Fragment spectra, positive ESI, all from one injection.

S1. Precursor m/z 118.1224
[86.0964, 100] <C5H12N+ (loss of CH4O)>
[100.1120, 8] <C6H14N+ (loss of H2O)>
[101.1198, 16]
[118.1225, 55] <C6H16NO+ (precursor)>
ID: The ion is C6H16NO+. Estimated probability 0.94. Retention 0.4 min.
Possible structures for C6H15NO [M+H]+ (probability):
  N,N-diethylethanamine oxide, CC[N+]([O-])(CC)CC, p=0.34
  other, p=0.66

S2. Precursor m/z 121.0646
[91.0542, 24] <C7H7+ (loss of CH2O)>
[93.0698, 39] <C7H9+ (loss of CO)>
[95.0490, 6] <C6H7O+ (loss of C2H2)>
[96.9951, 3]
[103.0541, 31] <C8H7+ (loss of H2O)>
[121.0647, 100] <C8H9O+ (precursor)>
ID: The ion is C8H9O+. Estimated probability 1.00. Retention 0.4 min.

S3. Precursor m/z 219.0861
[85.0284, 3]
[87.0440, 33] <C4H7O2+>
[103.0387, 3]
[111.0439, 24] <C6H7O2+>
[113.0231, 7] <C5H5O3+>
[115.0388, 4] <C5H7O3+>
[129.0544, 100] <C6H9O3+ (loss of C3H6O3)>
[143.1177, 9]
[157.0494, 40] <C7H9O4+ (loss of C2H6O2)>
[191.0758, 6]
[201.0754, 61] <C9H13O5+ (loss of H2O)>
[219.0861, 10] <C9H15O6+ (precursor)>
ID: The ion is C9H15O6+. Estimated probability 0.96. Retention 0.5 min.

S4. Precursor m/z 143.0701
[79.0180, 2]
[83.0492, 2]
[97.0647, 36] <C6H9O+ (loss of CH2O2)>
[99.0439, 58] <C5H7O2+ (loss of C2H4O)>
[115.0752, 6] <C6H11O2+ (loss of CO)>
[125.0596, 4] <C7H9O2+ (loss of H2O)>
[143.0702, 100] <C7H11O3+ (precursor)>
ID: The ion is C7H11O3+. Estimated probability 0.99. Retention 0.6 min.

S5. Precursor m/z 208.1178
[85.0284, 31] <C4H5O2+>
[87.0440, 30] <C4H7O2+>
[89.0597, 17] <C4H9O2+>
[101.0596, 8] <C5H9O2+>
[103.0389, 25] <C4H7O3+>
[107.0702, 25] <C4H11O3+>
[111.0440, 3]
[129.0544, 100] <C6H9O3+ (loss of C2H9NO2)>
[173.0807, 17] <C8H13O4+ (loss of H2O + NH3)>
[191.0912, 7] <C8H15O5+ (loss of NH3)>
ID: The ion is C8H18NO5+. Estimated probability 1.00. Retention 0.6 min.

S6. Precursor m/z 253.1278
[89.0597, 82] <C4H9O2+>
[101.0596, 6] <C5H9O2+>
[107.0702, 4] <C4H11O3+>
[133.0858, 41] <C6H13O3+>
[147.0651, 82] <C6H11O4+>
[151.0964, 100] <C6H15O4+>
[253.1291, 5] <C10H21O7+ (precursor)>
ID: The ion is C10H21O7+. Estimated probability 0.98. Retention 0.6 min.

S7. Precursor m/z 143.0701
[79.0180, 5] <C5H3O+ (loss of C2H8O2)>
[83.0492, 3] <C5H7O+ (loss of C2H4O2)>
[85.0284, 2]
[88.0231, 2]
[97.0648, 27] <C6H9O+ (loss of CH2O2)>
[98.0600, 2]
[99.0440, 59] <C5H7O2+ (loss of C2H4O)>
[115.0753, 3] <C6H11O2+ (loss of CO)>
[125.0597, 3] <C7H9O2+ (loss of H2O)>
[143.0702, 100] <C7H11O3+ (precursor)>
ID: The ion is C7H11O3+. Estimated probability 0.99. Retention 0.6 min.

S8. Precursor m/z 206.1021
[85.0284, 4]
[86.0965, 7]
[87.0441, 17] <C4H7O2+>
[96.9952, 4]
[97.0648, 21] <C6H9O+>
[99.0441, 4] <C5H7O2+>
[101.0597, 18] <C5H9O2+>
[103.0389, 6] <C4H7O3+>
[125.0596, 19] <C7H9O2+ (loss of CH7NO3)>
[127.0388, 3]
[143.0702, 100] <C7H11O3+ (loss of CH5NO2)>
[171.0651, 59] <C8H11O4+ (loss of H2O + NH3)>
[189.0756, 50] <C8H13O5+ (loss of NH3)>
ID: Likely formula C8H12O5 ([M+NH4]+, ion C8H16NO5+). Estimated probability 0.94. Retention 0.7 min.

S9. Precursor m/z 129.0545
[84.0445, 5]
[85.0285, 23] <C4H5O2+ (loss of C2H4O)>
[87.0441, 100] <C4H7O2+ (loss of C2H2O)>
[92.0963, 3]
[129.0545, 52] <C6H9O3+ (precursor)>
ID: The ion is C6H9O3+. Estimated probability 0.99. Retention 0.7 min.

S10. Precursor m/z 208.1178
[85.0284, 28] <C4H5O2+>
[87.0440, 27] <C4H7O2+>
[89.0597, 15] <C4H9O2+>
[100.1120, 15]
[102.1277, 5]
[103.0389, 24] <C4H7O3+>
[107.0491, 38] <C7H7O+>
[107.0701, 23] <C4H11O3+>
[129.0544, 100] <C6H9O3+ (loss of C2H9NO2)>
[134.0962, 6]
[145.0857, 4]
[162.0911, 13]
[173.0809, 8] <C8H13O4+ (loss of H2O + NH3)>
[191.0917, 7] <C8H15O5+ (loss of NH3)>
ID: The ion is C8H18NO5+. Estimated probability 1.00. Retention 0.7 min.

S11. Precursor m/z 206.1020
[85.0284, 5] <C4H5O2+>
[87.0441, 25] <C4H7O2+>
[97.0647, 21] <C6H9O+>
[99.0439, 7] <C5H7O2+>
[101.0596, 6] <C5H9O2+>
[103.0389, 12] <C4H7O3+>
[125.0596, 18] <C7H9O2+ (loss of CH7NO3)>
[127.0388, 5] <C6H7O3+ (loss of C2H9NO2)>
[129.0546, 3]
[143.0702, 100] <C7H11O3+ (loss of CH5NO2)>
[171.0651, 62] <C8H11O4+ (loss of H2O + NH3)>
[189.0755, 57] <C8H13O5+ (loss of NH3)>
ID: Likely formula C8H12O5 ([M+NH4]+, ion C8H16NO5+). Estimated probability 0.94. Retention 0.7 min.

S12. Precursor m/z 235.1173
[83.0492, 20] <C5H7O+>
[87.0440, 5] <C4H7O2+>
[89.0596, 13] <C4H9O2+>
[101.0596, 100] <C5H9O2+>
[107.0701, 20] <C4H11O3+>
[111.0439, 15] <C6H7O2+>
[155.0701, 9] <C8H11O3+ (loss of C2H8O3)>
ID: The ion is C10H19O6+. Estimated probability 1.00. Retention 0.8 min.

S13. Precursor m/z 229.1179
[84.0444, 56] <C4H6NO+>
[86.0964, 9] <C5H12N+>
[97.0647, 4]
[116.0705, 17] <C5H10NO2+>
[118.0861, 52] <C5H12NO2+>
[138.0911, 8] <C8H12NO+ (loss of C2H5NO3)>
[139.0752, 7]
[155.1177, 8] <C8H15N2O+ (loss of C2H2O3)>
[183.1126, 100] <C9H15N2O2+ (loss of CH2O2)>
[211.0574, 11]
[229.1191, 12] <C10H17N2O4+ (precursor)>
ID: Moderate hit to Pyroglutamylvaline, CC(C)C(NC(=O)C1CCC(=O)N1)C(=O)O; C10H16N2O4 as [M+H]+. The formula is firmer than the structure. Compound class: Organic acids and derivatives > Carboxylic acids and derivatives. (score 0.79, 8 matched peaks). Retention 0.8 min.

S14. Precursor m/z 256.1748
[89.0597, 100] <C4H9O2+>
[133.0858, 72] <C6H13O3+>
[151.0963, 7] <C6H15O4+>
[177.1120, 11] <C8H17O4+ (loss of C2H9NO2)>
[195.1223, 4] <C8H19O5+ (loss of C2H7NO)>
[239.1487, 83] <C10H23O6+ (loss of NH3)>
ID: pentaethylene glycol, OCCOCCOCCOCCOCCO; C10H22O6, [M+NH4]+. No standard was run. Likely class: Organooxygen compounds. Estimated probability 0.91. Retention 0.8 min.
Possible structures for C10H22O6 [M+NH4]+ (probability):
  pentaethylene glycol, OCCOCCOCCOCCOCCO, p=0.91
  other, p=0.09

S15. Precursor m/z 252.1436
[83.0492, 7] <C5H7O+>
[89.0596, 11] <C4H9O2+>
[101.0596, 100] <C5H9O2+>
[107.0701, 29] <C4H11O3+>
[111.0439, 13] <C6H7O2+>
[155.0701, 9] <C8H11O3+ (loss of C2H11NO3)>
[173.0806, 5] <C8H13O4+ (loss of C2H9NO2)>
[189.1119, 9] <C9H17O4+ (loss of CH5NO2)>
[199.0962, 6] <C10H15O4+ (loss of 2 H2O + NH3)>
[217.1069, 8] <C10H17O5+ (loss of H2O + NH3)>
[235.1174, 4] <C10H19O6+ (loss of NH3)>
ID: The ion is C10H22NO6+. Estimated probability 1.00. Retention 0.8 min.

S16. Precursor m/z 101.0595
[83.0492, 29] <C5H7O+ (loss of H2O)>
[89.0020, 1]
[98.0073, 1]
[101.0597, 100] <C5H9O2+ (precursor)>
ID: The ion is C5H9O2+. Possibly formed in the source. Estimated probability 1.00. Retention 0.8 min.

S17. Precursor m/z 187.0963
[97.0647, 100] <C6H9O+ (loss of C3H6O3)>
[115.0752, 11] <C6H11O2+ (loss of C3H4O2)>
[125.0596, 45] <C7H9O2+ (loss of C2H6O2)>
[141.0908, 4] <C8H13O2+ (loss of CH2O2)>
[159.1015, 9] <C8H15O3+ (loss of CO)>
[169.0858, 3]
[187.0977, 4] <C9H15O4+ (precursor)>
ID: The ion is C9H15O4+. Estimated probability 1.00. Retention 0.8 min.

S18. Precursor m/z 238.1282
[85.0285, 13] <C4H5O2+>
[87.0441, 66] <C4H7O2+>
[103.0389, 31] <C4H7O3+>
[104.0706, 8]
[129.0545, 100] <C6H9O3+>
[188.0917, 5] <C8H14NO4+ (loss of CH6O2)>
[189.0755, 5] <C8H13O5+ (loss of CH7NO)>
ID: The ion is C9H20NO6+. Estimated probability 1.00. Retention 0.9 min.

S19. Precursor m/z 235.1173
[83.0492, 14] <C5H7O+>
[87.0441, 4]
[89.0597, 13] <C4H9O2+>
[101.0596, 100] <C5H9O2+>
[107.0701, 20] <C4H11O3+>
[111.0439, 17] <C6H7O2+>
[155.0700, 9] <C8H11O3+ (loss of C2H8O3)>
ID: The ion is C10H19O6+. Estimated probability 1.00. Retention 0.9 min.

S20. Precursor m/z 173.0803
[83.0856, 6] <C6H11+ (loss of C2H2O4)>
[99.0439, 100] <C5H7O2+ (loss of C3H6O2)>
[100.1119, 9]
[101.0596, 6] <C5H9O2+ (loss of C3H4O2)>
[113.0595, 5] <C6H9O2+ (loss of C2H4O2)>
[128.1069, 5]
[145.1333, 16]
[173.0786, 22] <C8H13O4+ (precursor)>
ID: Best ion formula, uncertain: C8H13O4+. Estimated probability 0.69. Retention 0.9 min.

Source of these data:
Source: Homo sapiens
Mass spectrometer: Q Exactive
Sample: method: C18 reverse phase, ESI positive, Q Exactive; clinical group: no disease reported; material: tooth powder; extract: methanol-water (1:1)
Project: phase2 1000 teeth
